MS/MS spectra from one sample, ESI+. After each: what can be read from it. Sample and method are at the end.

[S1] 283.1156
265.1403:514, 251.1264:502, 241.0964:511, 223.1321:491, 207.0645:6782 (C11H11O4+), 205.1215:488 (C13H17O2+), 193.0489:6523 (C10H9O4+), 163.0385:1504 (C9H7O3+), 149.0228:10000 (C8H5O3+), 117.0541:2194 (C5H9O3+)
Result: Ion C14H19O6+, likely [M+H]+ of C14H18O6; structure open. Class: Benzene and substituted derivatives. Retention time: 514 s.
Chance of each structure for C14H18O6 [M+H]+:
  Bis(2-methoxyethyl) phthalate, COCCOC(=O)c1ccccc1C(=O)OCCOC: 29%
  bis(2-hydroxypropyl) benzene-1,2-dicarboxylate, CC(O)COC(=O)c1ccccc1C(=O)OCC(C)O: 20%
  bis(3-hydroxypropyl) benzene-1,2-dicarboxylate, O=C(OCCCO)c1ccccc1C(=O)OCCCO: 10%
  none of these: 41%

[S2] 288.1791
256.1537:6021 (C13H22NO4+), 228.1588:1660 (C12H22NO3+), 224.1276:8350 (C12H18NO3+), 206.1171:3040 (C12H16NO2+), 161.0805:729 (C7H13O4+), 146.1172:1987 (C7H16NO2+), 129.0907:2542 (C7H13O2+), 129.0543:905 (C6H9O3+), 114.0909:10000 (C6H12NO+), 96.0804:2302 (C6H10N+)
Result: Ion C14H26NO5+, likely [M+H]+ of C14H25NO5; structure open. Class: Fatty Acyls. Retention time: 521 s.
Chance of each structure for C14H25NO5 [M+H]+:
  COC(=O)CCCCCNC(=O)CCCCCC(=O)O (in silico): 10%
  COC(=O)CCCCCNC(=O)CCCCC(=O)OC (in silico): 5%
  none of these: 85%

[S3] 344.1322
283.0806:2740 (C13H15O7+), 237.0751:7304 (C12H13O5+), 207.0644:828 (C11H11O4+), 193.0490:10000 (C10H9O4+), 163.0386:2534 (C9H7O3+), 149.0227:523 (C8H5O3+), 117.0542:4244 (C5H9O3+)
Result: Ion C15H22NO8+, likely [M+NH4]+ of C15H18O8; structure open. Retention time: 522 s.

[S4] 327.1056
283.0804:1127 (C13H15O7+), 237.0751:5947 (C12H13O5+), 207.0649:897 (C11H11O4+), 193.0490:10000 (C10H9O4+), 163.0386:2798 (C9H7O3+), 149.0229:1138 (C8H5O3+), 117.0542:3386 (C5H9O3+)
Result: Ion C15H19O8+, likely [M+H]+ of C15H18O8; structure open. Class: Benzene and substituted derivatives. Retention time: 525 s.

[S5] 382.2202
382.2220:10000 (precursor), 347.1473:374, 229.1580:2089 (C16H21O+), 211.1474:547, 201.1632:904 (C15H21+), 187.1474:573 (C14H19+), 119.0850:1261 (C9H11+), 118.0494:5454 (C4H8NO3+), 109.1007:577 (C8H13+), 105.0694:1519 (C8H9+)
Result: Tentative composition C20H32NO6+. Retention time: 525 s.

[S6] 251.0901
251.0906:4319 (precursor), 193.0491:10000 (C10H9O4+), 189.0542:611 (C11H9O3+), 149.0231:1451 (C8H5O3+)
Result: Ion formula C13H15O5+; adduct and structure open. Class: Benzene and substituted derivatives. Retention time: 538 s.

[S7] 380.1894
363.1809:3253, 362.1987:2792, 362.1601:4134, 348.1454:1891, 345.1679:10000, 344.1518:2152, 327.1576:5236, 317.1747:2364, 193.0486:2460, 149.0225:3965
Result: Unknown. Retention time: 544 s.

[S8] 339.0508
247.0491:472 (C8H17Cl2O4+), 193.0623:572 (C8H14ClO3+), 185.0124:555 (C6H11Cl2O2+), 137.0360:7686 (C5H10ClO2+), 121.0644:425 (C8H9O+), 111.0202:413 (C3H8ClO2+), 101.0593:402 (C5H9O2+), 93.0097:10000 (C3H6ClO+), 57.0331:455 (C3H5O+)
Result: Ion C11H22Cl3O5+, likely [M+H]+ of C11H21Cl3O5; structure open. Class: Glycerolipids. Retention time: 544 s.
Chance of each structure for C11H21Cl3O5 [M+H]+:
  OC(CCl)COCCOCC(CCl)OCC(O)CCl: 10%
  OC(CCl)COCCOC(CCl)COCC(O)CCl (in silico): 3%
  none of these: 87%

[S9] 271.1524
271.1525:3315 (precursor), 185.0800:10000 (C9H13O4+), 117.0176:1846 (C4H5O4+), 99.0071:1267 (C4H3O3+), 87.0799:978 (C5H11O+), 69.0694:1525 (C5H9+)
Result: Tentative composition C14H23O5+. Retention time: 546 s.

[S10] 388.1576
309.0955:7661 (C15H17O7+), 283.0800:6343 (C13H15O7+), 281.1007:4043 (C14H17O6+), 255.0851:5459 (C12H15O6+), 207.0644:1011 (C11H11O4+), 193.0487:10000 (C10H9O4+), 163.0383:3286 (C9H7O3+), 149.0224:885 (C8H5O3+), 117.0540:4902 (C5H9O3+)
Result: Ion C17H26NO9+, likely [M+NH4]+ of C17H22O9; structure open. Class: Benzene and substituted derivatives. Retention time: 555 s.

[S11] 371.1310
309.0954:9502 (C15H17O7+), 295.1161:1901 (C15H19O6+), 283.0799:5747 (C13H15O7+), 281.1006:5620 (C14H17O6+), 255.0851:6772 (C12H15O6+), 207.0642:2515 (C11H11O4+), 193.0486:10000 (C10H9O4+), 163.0383:8208 (C9H7O3+), 149.0226:3511 (C8H5O3+), 117.0540:5439 (C5H9O3+)
Result: Ion C17H23O9+, likely [M+H]+ of C17H22O9; structure open. Class: Benzene and substituted derivatives. Retention time: 556 s.

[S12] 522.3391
522.3403:10000 (precursor), 504.3297:2698 (C29H46NO6+), 486.3199:366 (C29H44NO5+), 434.3245:2435 (C26H44NO4+), 416.3139:485 (C26H42NO3+), 110.0958:1425 (C7H12N+), 103.0383:109 (C4H7O3+)
Result: Tentative composition C29H48NO7+. Retention time: 557 s.

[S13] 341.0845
283.0800:1627 (C13H15O7+), 265.0694:1522 (C13H13O6+), 251.0539:7607 (C12H11O6+), 207.0641:1324 (C11H11O4+), 207.0279:10000 (C10H7O5+), 193.0486:971 (C10H9O4+), 163.0383:4053 (C9H7O3+), 149.0226:1074 (C8H5O3+), 117.0540:3970 (C5H9O3+)
Result: Ion formula C15H17O9+; adduct and structure open. Class: Benzene and substituted derivatives. Retention time: 560 s.

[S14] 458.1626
458.1682:2717 (precursor), 440.2374:1750, 379.1006:7036 (C18H19O9+), 281.1008:6187 (C14H17O6+), 255.0866:1721, 237.0761:1086, 193.0486:10000 (C10H9O4+), 149.0233:1305 (C8H5O3+), 143.0333:2434 (C6H7O4+), 142.0857:4509
Result: Ion formula C20H28NO11+; adduct and structure open. Retention time: 563 s.

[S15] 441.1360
423.1272:779 (C20H23O10+), 379.1008:5815 (C18H19O9+), 335.0747:601 (C16H15O8+), 281.1009:5723 (C14H17O6+), 255.0853:1525 (C12H15O6+), 193.0488:10000 (C10H9O4+), 149.0228:1473 (C8H5O3+), 143.0334:2163 (C6H7O4+)
Result: Ion formula C20H25O11+; adduct and structure open. Retention time: 563 s.

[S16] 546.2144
546.2185:902 (precursor), 423.1272:2423, 379.0998:1744, 281.1007:10000 (C14H17O6+), 255.0854:831 (C12H15O6+), 237.0753:2222 (C12H13O5+), 193.0488:2559 (C10H9O4+), 133.0855:523 (C6H13O3+), 117.0538:1362 (C5H9O3+), 89.0590:1385 (C4H9O2+)
Result: Ion C24H36NO13+, likely [M+NH4]+ of C24H32O13; structure open. Retention time: 568 s.

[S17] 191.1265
135.0647:649 (C5H11O4+), 117.0541:10000 (C5H9O3+), 103.0384:1992 (C4H7O3+), 59.0487:919 (C3H7O+)
Result: Ion C9H19O4+, likely [M+H]+ of C9H18O4; structure open. Retention time: 569 s.

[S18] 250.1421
232.1326:3452 (C14H18NO2+), 149.0229:10000 (C8H5O3+), 148.0390:9985 (C8H6NO2+), 102.1273:1569 (C6H16N+), 85.1008:2500 (C6H13+)
Result: Ion formula C14H20NO3+; adduct and structure open. Class: Benzene and substituted derivatives. Retention time: 589 s.

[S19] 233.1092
233.1104:10000 (precursor), 187.1114:75, 173.1321:71 (C13H17+), 173.0956:134, 159.1163:71 (C12H15+), 151.0320:1609 (C7H7N2S+), 117.0541:107
Result: Ion C13H17N2S+, likely [M+H]+ of C13H16N2S; structure open. Retention time: 597 s.
Chance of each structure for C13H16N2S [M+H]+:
  N-Cyclohexyl-1,3-benzothiazol-2-amine, c1ccc2sc(NC3CCCCC3)nc2c1: 33%
  none of these: 67%

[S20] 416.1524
309.0963:2754 (C15H17O7+), 297.0957:845 (C14H17O7+), 269.0647:10000 (C12H13O7+), 207.0645:1168 (C11H11O4+), 200.1276:895 (C10H18NO3+), 193.0490:4272 (C10H9O4+), 149.0228:4556 (C8H5O3+), 131.0698:936 (C6H11O3+), 125.0958:1086 (C8H13O+), 103.0385:2267 (C4H7O3+)
Result: Ion C18H26NO10+, likely [M+NH4]+ of C18H22O10; structure open. Retention time: 597 s.

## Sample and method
Source given for the study: environmental samples
MS platform: LTQ Orbitrap Elite
Extract: solid phase extraction, PPL 200 mg
Material: bulk seawater dissolved organic matter
Project: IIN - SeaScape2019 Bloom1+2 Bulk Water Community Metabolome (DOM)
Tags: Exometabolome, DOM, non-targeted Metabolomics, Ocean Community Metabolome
